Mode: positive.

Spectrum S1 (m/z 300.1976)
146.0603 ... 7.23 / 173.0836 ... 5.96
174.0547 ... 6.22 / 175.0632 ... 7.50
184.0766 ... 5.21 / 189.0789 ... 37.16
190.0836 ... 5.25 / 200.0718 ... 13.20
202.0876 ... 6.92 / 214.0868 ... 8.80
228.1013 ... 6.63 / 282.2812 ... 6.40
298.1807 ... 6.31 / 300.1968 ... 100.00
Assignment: Likely formula C19H25NO2 ([M+H]+, ion C19H26NO2+). Class: Quinolines and derivatives. Retention time: 644 s.
Candidates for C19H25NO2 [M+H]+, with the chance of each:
- 1-hydroxy-3-methyl-2-[(E)-non-2-enyl]quinolin-4-one, CCCCCCC=CCc1c(C)c(=O)c2ccccc2n1O (0.49)
- none of these (0.51)
Peak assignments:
- 146.0603: C9H8NO+
- 173.0836: C11H11NO+•
- 174.0547: C10H8NO2+
- 175.0632: C10H9NO2+•
- 184.0766: C12H10NO+
- 189.0789: C11H11NO2+•
- 200.0718: C12H10NO2+
- 202.0876: C12H12NO2+ loss of C7H14
- 214.0868: C13H12NO2+ loss of C6H14
- 300.1968: C19H26NO2+ (precursor)

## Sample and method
Organism or sample type: Burkholderia thailandensis
Acquired on: impact II
Preparation in this study: Ethyl acetate extraction of cultures (solid phase extraction C18 for Burkholderia); reverse phase C18 LC-MS on a Bruker impact II, positive electrospray; sulfadimethoxine internal standard.
Material: bacterial culture extract
Extract: ethyl acetate (100%)
